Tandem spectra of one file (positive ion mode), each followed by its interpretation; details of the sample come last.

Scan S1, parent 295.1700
++++ above 50% of base peak at m/z 249.165 [C19H21+ loss of CH2O2],295.169 [C20H23O2+ (precursor)].
+++ 15-50% at m/z 207.117 [C16H15+ loss of C4H8O2],267.139 [C18H19O2+ loss of C2H4].
++ 4-15% at m/z 119.086 [C9H11+ loss of C11H12O2],181.102 [C14H13+ loss of C6H10O2],209.133 [C16H17+ loss of C4H6O2],220.123,234.141,277.191,278.144.
+ below 4% at m/z 119.050,171.115,175.185,183.115,204.092.
Assignment: Composition C20H23O2+; not identified further. Retention 2.9 min.

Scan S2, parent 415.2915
++++ above 50% of base peak at m/z 86.097 [C5H12N+].
+++ 15-50% at m/z 185.165 [C10H21N2O+],213.161 [C11H21N2O2+].
++ 4-15% at m/z 59.981,70.065 [C4H8N+],72.081 [C4H10N+],83.075,93.003,121.102 [C9H13+],132.102 [C6H14NO2+],157.135 [C8H17N2O+],199.180 [C11H23N2O+],229.139,285.879,302.113.
Assignment: C20H39N4O5+; most likely C20H38N4O5 as [M+H]+. No structure assigned. Retention 2.9 min.

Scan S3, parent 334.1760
++++ above 50% of base peak at m/z 274.156 [C15H20N3O2+ loss of C2H4O2],316.165 [C17H22N3O3+ loss of H2O],334.175 [C17H24N3O4+ (precursor)].
++ 4-15% at m/z 81.070 [C6H9+],93.934,95.086 [C7H11+],166.087 [C9H12NO2+ loss of C8H12N2O2],171.117 [C13H15+ loss of C4H9N3O4],172.074,209.131,248.170,315.192.
Assignment: Best ion formula, uncertain: C17H24N3O4+. Retention 3.0 min.

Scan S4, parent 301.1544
++++ above 50% of base peak at m/z 144.081 [C10H10N+ loss of C7H11NO3].
+++ 15-50% at m/z 74.024 [C2H4NO2+],86.097 [C5H12N+],130.065 [C9H8N+ loss of C8H13NO3],170.060 [C11H8NO+ loss of C6H13NO2],301.156 [C17H21N2O3+ (precursor)].
++ 4-15% at m/z 81.070 [C6H9+],112.147,121.065 [C8H9O+ loss of C9H12N2O2],145.085.
+ below 4% at m/z 94.112.
Assignment: Composition C17H21N2O3+; not identified further. Retention 3.0 min.

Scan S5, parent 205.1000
++++ above 50% of base peak at m/z 128.071 [C6H10NO2+ loss of C2H7NS].
+++ 15-50% at m/z 149.075 [C5H13N2OS+ loss of C3H4O].
++ 4-15% at m/z 57.034 [C3H5O+ loss of C5H12N2OS],72.045 [C3H6NO+ loss of C5H11NOS],78.038 [C2H8NS+ loss of C6H9NO2],86.060 [C4H8NO+ loss of C4H9NOS],102.038 [C4H8NS+ loss of C4H9NO2],117.037 [C5H9OS+ loss of C3H8N2O],132.048 [C5H10NOS+ loss of C3H7NO],134.063 [C5H12NOS+ loss of C3H5NO],145.103,149.097,159.117,169.102,175.076,177.092,187.113,205.102 [C8H17N2O2S+ (precursor)].
Assignment: C8H17N2O2S+; most likely C8H16N2O2S as [M+H]+. No structure assigned. Retention 2.9 min.
Possible structures for C8H16N2O2S [M+H]+ (probability): CCC(=O)NCCC(=O)NCCS (in silico) (0.10) | other (0.90)

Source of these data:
Sample origin: Rattus norvegicus
Mass spectrometer: Q Exactive
Preparation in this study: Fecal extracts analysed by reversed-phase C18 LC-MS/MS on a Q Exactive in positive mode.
Setting: normal light-dark cycle
Material: feces
Treatment: prebiotic diet
Dataset: ONR Primary - Rat - fecal
